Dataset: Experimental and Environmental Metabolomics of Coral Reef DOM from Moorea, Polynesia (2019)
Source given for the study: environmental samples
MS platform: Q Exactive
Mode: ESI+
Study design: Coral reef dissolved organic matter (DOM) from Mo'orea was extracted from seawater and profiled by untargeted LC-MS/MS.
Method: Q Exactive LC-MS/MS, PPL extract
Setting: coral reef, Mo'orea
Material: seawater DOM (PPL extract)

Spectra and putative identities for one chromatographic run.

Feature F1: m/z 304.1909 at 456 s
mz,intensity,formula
304.1914,12,C18H26NO3+ (precursor)
197.1326,19,C15H17+
170.1177,10,C9H16NO2+
154.1226,5,C9H16NO+
151.0755,66,C9H11O2+
150.0915,25,C9H12NO+
135.0805,29,C9H11O+
133.0649,100,C9H9O+
107.0856,6,C8H11+
105.0700,63,C8H9+
95.0857,5,C7H11+
93.0700,5,C7H9+
81.0702,6,C6H9+
79.0544,11,C6H7+
ID: The ion is C18H26NO3+.

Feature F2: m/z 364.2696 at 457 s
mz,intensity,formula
187.0968,4,
185.1173,12,C10H17O3+
167.1068,100,C10H15O2+
163.1329,5,C8H19O3+
149.0963,18,C10H13O+
139.1118,13,C9H15O+
131.0856,6,C10H11+
125.0962,9,C8H13O+
121.1012,27,C9H13+
109.0649,15,C7H9O+
107.0856,16,C8H11+
95.0856,5,C7H11+
85.0649,57,C5H9O+
81.0701,4,
ID: Likely formula C18H34O6 ([M+NH4]+, ion C18H38NO6+).

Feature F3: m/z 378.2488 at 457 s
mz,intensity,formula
360.2384,12,C18H34NO6+
342.2279,14,C18H32NO5+
324.2172,6,C18H30NO4+
294.2066,37,C17H28NO3+
282.2067,6,C16H28NO3+
276.1960,6,C17H26NO2+
264.1961,5,C16H26NO2+
163.1483,4,
144.0656,100,C6H10NO3+
126.0550,33,C6H8NO2+
109.0285,4,C6H5O2+
99.0441,4,
96.0444,20,C5H6NO+
84.0446,13,C4H6NO+
ID: Likely formula C18H35NO7 ([M+H]+, ion C18H36NO7+).
Chance of each structure for C18H35NO7 [M+H]+: CCCCCCCCCC(O)CC(=O)NC1C(O)OC(CO)C(O)C1O (in silico), p=0.15; CCCCCCCCCC(O)CC(=O)NC(C=O)C(O)C(O)C(O)CO, p=0.09; CCCCCCCCCCC(O)C(=O)NC1C(O)OC(CO)C(O)C1O (in silico), p=0.03; none of these, p=0.73

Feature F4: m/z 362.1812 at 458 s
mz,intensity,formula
345.1547,100,C16H25O8+
217.1073,25,C10H17O5+
199.0964,2,
173.1167,4,C9H17O3+
173.0810,44,C8H13O4+
155.1058,3,
155.0704,59,C8H11O3+
129.0546,3,
127.1118,2,
127.0754,2,
111.0441,8,C6H7O2+
109.1013,2,
101.0598,2,
83.0493,4,
ID: Likely formula C16H24O8 ([M+NH4]+, ion C16H28NO8+). Likely class: Carboxylic acids and derivatives.
Chance of each structure for C16H24O8 [M+NH4]+: 1,4,11,14-tetraoxacycloicosane-5,10,15,20-tetrone, O=C1CCCCC(=O)OCCOC(=O)CCCCC(=O)OCCO1, p=0.44; 1,6,11,16-tetraoxacycloicosane-2,5,12,15-tetrone, O=C1CCC(=O)OCCCCOC(=O)CCC(=O)OCCCCO1, p=0.03; none of these, p=0.53

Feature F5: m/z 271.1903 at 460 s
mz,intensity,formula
271.1928,32,C15H27O4+ (precursor)
254.2116,23,
173.1176,24,C9H17O3+
157.1225,59,C9H17O2+
155.1068,21,C9H15O2+
139.1119,100,C9H15O+
137.0962,38,C9H13O+
121.1013,35,C9H13+
119.0857,20,C9H11+
109.1013,72,C8H13+
99.0805,26,C6H11O+
95.0856,29,C7H11+
93.0700,21,C7H9+
81.0701,38,C6H9+
ID: The ion is C15H27O4+.

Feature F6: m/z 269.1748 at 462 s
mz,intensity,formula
269.1754,11,C15H25O4+ (precursor)
251.1647,11,C15H23O3+
233.1540,12,C15H21O2+
205.1588,4,
165.0913,4,
139.0755,6,C8H11O2+
125.0963,100,C8H13O+
113.0962,5,C7H13O+
111.0806,5,C7H11O+
109.1013,4,
107.0857,5,C8H11+
100.0758,6,
95.0856,4,
93.0700,4,C7H9+
ID: Likely formula C15H24O4 ([M+H]+, ion C15H25O4+).

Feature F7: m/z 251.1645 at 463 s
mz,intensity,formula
251.1643,77,C15H23O3+ (precursor)
233.1538,100,C15H21O2+
215.1434,32,C15H19O+
205.1590,29,C14H21O+
191.1432,25,C13H19O+
187.1484,34,C14H19+
175.1120,30,C12H15O+
173.1326,26,C13H17+
145.1013,38,C11H13+
139.0755,36,
133.1013,31,C10H13+
107.0856,50,C8H11+
95.0856,37,C7H11+
93.0700,49,C7H9+
ID: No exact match. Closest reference: artemisinin, CC1CCC2C(C)C(=O)OC3OC4(C)CCC1C32OO4 ([M+H-H2O]+ 265.1434), shifted by -13.9793 (+H2 -O). That gives C15H23O3+. The link is tentative.

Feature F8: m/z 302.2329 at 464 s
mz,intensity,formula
261.1100,96,
257.1564,47,
235.1697,52,C15H23O2+
228.1963,100,C13H26NO2+
210.1855,61,C13H24NO+
175.1483,73,C13H19+
119.0857,48,C9H11+
113.0598,56,C6H9O2+
109.1013,83,C8H13+
107.0856,55,C8H11+
99.0442,56,C5H7O2+
95.0856,98,C7H11+
93.0701,52,C7H9+
81.0701,55,C6H9+
ID: The ion is C16H32NO4+.

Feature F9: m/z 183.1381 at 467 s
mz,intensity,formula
183.1384,17,C11H19O2+ (precursor)
165.1275,25,C11H17O+
147.1170,33,C11H15+
123.1169,14,C9H15+
121.1013,14,C9H13+
119.0857,21,C9H11+
105.0700,21,C8H9+
97.0649,16,C6H9O+
95.0856,88,C7H11+
93.0700,18,C7H9+
91.0543,15,C7H7+
85.0650,28,C5H9O+
81.0701,100,C6H9+
79.0545,15,C6H7+
ID: The ion is C11H19O2+.

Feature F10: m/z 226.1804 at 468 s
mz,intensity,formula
226.1806,64,C13H24NO2+ (precursor)
209.1538,53,C13H21O2+
173.1327,95,C13H17+
165.1275,61,C11H17O+
163.1482,38,C12H19+
150.0632,68,
149.0599,30,
147.1169,39,C11H15+
131.0856,44,C10H11+
121.1012,34,C9H13+
107.0856,58,C8H11+
95.0857,88,C7H11+
93.0700,44,C7H9+
81.0701,100,C6H9+
ID: The ion is C13H24NO2+.

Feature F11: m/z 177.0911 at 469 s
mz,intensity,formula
177.0911,25,C11H13O2+ (precursor)
159.0807,3,
145.0649,31,C10H9O+
135.0806,8,C9H11O+
131.0857,3,
117.0700,100,C9H9+
115.0543,2,
105.0336,15,C7H5O+
91.0543,7,C7H7+
85.0286,6,C4H5O2+
ID: The ion is C11H13O2+.

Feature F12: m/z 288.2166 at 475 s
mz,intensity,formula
271.1545,43,
270.2216,71,
253.1798,64,C15H25O3+
253.1442,38,
246.1494,92,
235.1695,42,C15H23O2+
217.1588,44,C15H21O+
149.1328,100,C11H17+
126.0914,44,
109.1013,90,C8H13+
109.0646,36,C7H9O+
107.0855,38,C8H11+
95.0856,50,C7H11+
85.0649,36,C5H9O+
ID: The ion is C15H30NO4+.

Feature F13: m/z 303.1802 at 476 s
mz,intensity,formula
167.0704,18,
163.1330,15,C8H19O3+
157.1225,15,C9H17O2+
147.0654,13,C6H11O4+
141.0547,100,C7H9O3+
139.1118,24,C9H15O+
129.0548,22,C6H9O3+
123.0441,20,C7H7O2+
121.1013,10,C9H13+
111.0441,25,C6H7O2+
107.0703,6,C4H11O3+
101.0598,23,C5H9O2+
95.0492,49,C6H7O+
89.0597,6,C4H9O2+
ID: The ion is C15H27O6+.

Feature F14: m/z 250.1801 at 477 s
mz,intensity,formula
250.1806,100,C15H24NO2+ (precursor)
232.1695,6,C15H22NO+
222.1862,5,C14H24NO+
173.0964,11,C12H13O+
152.1068,4,C9H14NO+
137.0962,62,C9H13O+
126.0917,10,C7H12NO+
119.0856,13,C9H11+
114.0915,13,C6H12NO+
109.1014,10,C8H13+
98.0967,4,C6H12N+
96.0809,34,C6H10N+
95.0855,3,C7H11+
91.0543,3,C7H7+
ID: The ion is C15H24NO2+.

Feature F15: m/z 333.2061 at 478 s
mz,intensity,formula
333.2057,3,C20H29O4+ (precursor)
259.1331,2,
151.0756,44,C9H11O2+
135.1162,3,
135.0806,100,C9H11O+
133.0649,84,C9H9O+
107.0857,5,C8H11+
105.0700,63,C8H9+
103.0544,5,C8H7+
95.0857,2,
95.0494,3,
81.0701,3,
79.0545,10,C6H7+
ID: The ion is C20H29O4+.

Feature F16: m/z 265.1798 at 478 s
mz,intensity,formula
265.1799,100,C16H25O3+ (precursor)
233.1538,12,C15H21O2+
215.1434,14,C15H19O+
205.1588,36,C14H21O+
192.1384,37,
187.1482,63,C14H19+
147.1168,11,C11H15+
145.1013,34,C11H13+
133.1013,18,C10H13+
131.0856,20,C10H11+
119.0856,12,C9H11+
107.0856,15,C8H11+
105.0699,14,C8H9+
81.0701,11,C6H9+
ID: The ion is C16H25O3+.

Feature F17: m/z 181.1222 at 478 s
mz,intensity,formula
181.1224,100,C11H17O2+ (precursor)
163.1119,20,C11H15O+
149.0962,2,
145.1013,6,C11H13+
139.0755,4,C8H11O2+
135.1169,24,C10H15+
125.0598,2,C7H9O2+
123.0805,4,C8H11O+
121.1012,8,C9H13+
107.0856,12,C8H11+
95.0856,7,C7H11+
93.0700,5,C7H9+
81.0701,2,C6H9+
79.0544,2,C6H7+
ID: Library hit: Dihydroactinidiolide; C11H16O2; [M+H]+; CC1(C)CCCC2(C)OC(=O)C=C12.

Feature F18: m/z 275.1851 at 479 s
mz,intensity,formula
230.1753,3,
199.1330,100,C11H19O3+
173.1176,2,
130.1228,12,
119.0856,2,
109.1013,23,C8H13+
103.0755,4,C5H11O2+
95.0856,2,
81.0701,3,
ID: Likely formula C14H26O5 ([M+H]+, ion C14H27O5+). Likely class: Fatty Acyls.

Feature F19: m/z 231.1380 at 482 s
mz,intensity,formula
231.1384,9,C15H19O2+ (precursor)
213.1276,20,C15H17O+
175.1160,3,
173.0963,100,C12H13O+
171.0808,3,
161.0962,3,
158.0728,2,
157.1057,4,
145.1014,3,
131.1263,60,
130.1228,47,
121.0649,2,
113.1155,3,
112.1122,2,
ID: The ion is C15H19O2+.

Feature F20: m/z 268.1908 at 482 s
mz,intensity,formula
251.1645,16,C15H23O3+
250.1803,100,C15H24NO2+
233.1539,18,C15H21O2+
223.1151,14,
191.1429,6,C13H19O+
163.0574,6,
137.0963,66,C9H13O+
126.0914,12,C7H12NO+
119.0856,11,C9H11+
114.0915,16,C6H12NO+
109.1014,12,C8H13+
99.0441,22,C5H7O2+
98.0965,8,C6H12N+
96.0808,30,C6H10N+
ID: The ion is C15H26NO3+.

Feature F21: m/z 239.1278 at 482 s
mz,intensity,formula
221.1538,49,
203.1432,16,
193.1588,10,
193.1226,8,C12H17O2+
175.1483,9,
163.0755,93,C10H11O2+
161.1327,12,C12H17+
153.0912,32,C9H13O2+
139.0755,10,C8H11O2+
135.1169,7,C10H15+
133.1013,7,C10H13+
119.0856,8,C9H11+
105.0336,100,C7H5O+
95.0492,10,C6H7O+
ID: Likely formula C13H18O4 ([M+H]+, ion C13H19O4+). Likely class: Benzene and substituted derivatives.

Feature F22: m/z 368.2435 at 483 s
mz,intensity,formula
333.2064,22,C20H29O4+
333.1695,22,
291.1566,19,
167.1069,100,C10H15O2+
149.0962,22,C10H13O+
149.0600,34,C9H9O2+
141.0547,16,C7H9O3+
131.0903,16,
130.0864,32,
121.1013,27,C9H13+
112.0759,35,
109.0650,20,C7H9O+
107.0857,47,C8H11+
85.0650,49,C5H9O+
ID: The ion is C20H34NO5+.

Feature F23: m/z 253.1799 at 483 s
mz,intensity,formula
253.1798,26,C15H25O3+ (precursor)
235.1694,38,C15H23O2+
217.1590,47,C15H21O+
207.1381,25,C13H19O2+
199.1483,47,C15H19+
173.1327,73,C13H17+
159.1170,100,C12H15+
157.1014,35,C12H13+
147.1170,30,C11H15+
133.1013,38,C10H13+
121.1012,27,C9H13+
119.0856,39,C9H11+
107.0856,38,C8H11+
99.0441,30,C5H7O2+
ID: The ion is C15H25O3+.

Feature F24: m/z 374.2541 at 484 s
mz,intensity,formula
359.0291,51,
311.1864,22,C17H27O5+
207.1592,14,C10H23O4+
185.1174,17,C10H17O3+
167.1069,40,C10H15O2+
157.0863,18,C8H13O3+
155.1064,13,C9H15O2+
151.0755,100,C9H11O2+
133.0649,32,C9H9O+
121.1013,16,C9H13+
107.0857,14,C8H11+
105.0699,13,C8H9+
91.0578,27,
85.0649,17,C5H9O+
ID: Likely formula C19H32O6 ([M+NH4]+, ion C19H36NO6+).

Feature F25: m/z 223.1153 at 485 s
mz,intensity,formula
223.1153,74,C13H19OS+ (precursor)
205.1047,20,C13H17S+
190.0811,2,
177.0733,64,C11H13S+
176.0655,11,C11H12S+•
172.1247,43,C13H16+•
171.1170,3,
163.0577,100,C10H11S+
162.0499,6,
157.1013,8,C12H13+
151.0577,16,C9H11S+
149.0235,14,
148.0341,4,
107.0856,3,
ID: The ion is C13H19OS+.

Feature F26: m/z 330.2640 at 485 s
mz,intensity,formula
253.1801,30,
235.1695,100,C15H23O2+
217.1590,88,C15H21O+
199.1482,68,C15H19+
187.1483,22,
177.1275,13,C12H17O+
173.1326,72,C13H17+
161.0962,20,C11H13O+
159.1170,94,C12H15+
157.1013,31,C12H13+
147.1169,24,C11H15+
143.0857,21,C11H11+
133.1013,19,C10H13+
119.0856,23,C9H11+
ID: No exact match. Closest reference: 12-Hydroxy-6-epi-albrassitriol, CC1(C)CCCC2(C)C1C(O)C=C(CO)C2(O)CO ([M+NH4]+ 288.2169), shifted by +42.0470 (+C3H6). Formula C18H32O4, [M+NH4]+. The scaffold is a hypothesis.

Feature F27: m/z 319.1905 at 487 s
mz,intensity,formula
319.1901,4,C19H27O4+ (precursor)
165.0911,3,
151.0755,50,C9H11O2+
135.0805,17,C9H11O+
133.0649,100,C9H9O+
105.0700,68,C8H9+
103.0543,5,C8H7+
95.0493,3,
79.0545,8,C6H7+
ID: The ion is C19H27O4+.

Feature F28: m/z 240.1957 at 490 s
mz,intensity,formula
240.1960,100,C14H26NO2+ (precursor)
222.1853,13,C14H24NO+
194.1904,62,C13H24N+
177.1639,22,C13H21+
138.1278,15,C9H16N+
135.1168,13,C10H15+
121.1012,23,C9H13+
109.1013,12,C8H13+
107.0856,12,C8H11+
97.1012,16,C7H13+
95.0856,37,C7H11+
93.0700,10,C7H9+
83.0857,13,C6H11+
81.0701,20,C6H9+
ID: The ion is C14H26NO2+.

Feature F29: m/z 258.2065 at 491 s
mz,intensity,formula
240.1960,100,C14H26NO2+
222.1854,9,C14H24NO+
212.2010,5,C13H26NO+
195.1744,5,C13H23O+
194.1904,25,C13H24N+
177.1639,11,C13H21+
138.1278,5,C9H16N+
135.1169,5,C10H15+
121.1012,8,C9H13+
109.1012,4,C8H13+
97.1013,5,C7H13+
95.0856,13,C7H11+
83.0857,5,C6H11+
81.0701,7,C6H9+
ID: Likely formula C14H27NO3 ([M+H]+, ion C14H28NO3+).
Chance of each structure for C14H27NO3 [M+H]+: 14-amino-14-oxotetradecanoic acid, NC(=O)CCCCCCCCCCCCC(=O)O (in silico), p=0.12; 14-amino-7-oxotetradecanoic acid, NCCCCCCCC(=O)CCCCCC(=O)O, p=0.06; none of these, p=0.82

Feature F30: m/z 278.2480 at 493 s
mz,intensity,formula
278.2481,52,C18H32NO+ (precursor)
233.1902,100,C16H25O+
174.1490,2,
163.1119,4,
151.0995,2,
143.0704,2,
136.0758,13,C8H10NO+
113.0598,2,
95.0857,3,
81.0701,2,
ID: Likely formula C18H31NO ([M+H]+, ion C18H32NO+). Likely class: Benzene and substituted derivatives.

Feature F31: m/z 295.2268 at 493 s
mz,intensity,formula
295.2266,100,C18H31O3+ (precursor)
277.2162,66,C18H29O2+
161.0599,45,
151.1119,21,C10H15O+
149.0963,29,C10H13O+
133.0648,36,C9H9O+
131.0857,26,C10H11+
121.1013,35,C9H13+
109.0649,20,C7H9O+
107.0856,49,C8H11+
105.0700,27,C8H9+
93.0700,28,C7H9+
81.0700,23,C6H9+
79.0544,20,C6H7+
ID: The ion is C18H31O3+.

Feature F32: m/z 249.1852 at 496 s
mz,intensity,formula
249.1849,54,C16H25O2+ (precursor)
231.1746,86,C16H23O+
207.1745,37,C14H23O+
189.1639,38,C14H21+
175.1119,13,C12H15O+
173.1537,70,C10H21O2+
173.1326,28,C13H17+
147.1168,15,C11H15+
133.1013,18,C10H13+
119.0856,31,C9H11+
117.0911,51,C6H13O2+
115.1118,100,C7H15O+
97.1012,16,C7H13+
95.0856,15,C7H11+
ID: The ion is C16H25O2+.

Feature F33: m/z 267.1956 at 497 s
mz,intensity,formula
267.1948,17,C16H27O3+ (precursor)
249.1851,100,C16H25O2+
231.1746,72,C16H23O+
213.1640,14,C16H21+
207.1745,43,C14H23O+
203.1797,14,C15H23+
191.1432,16,C13H19O+
189.1639,41,C14H21+
173.1326,20,C13H17+
147.1169,16,C11H15+
133.1012,17,C10H13+
119.0856,29,C9H11+
111.0805,15,C7H11O+
95.0856,17,C7H11+
ID: Likely formula C16H26O3 ([M+H]+, ion C16H27O3+).
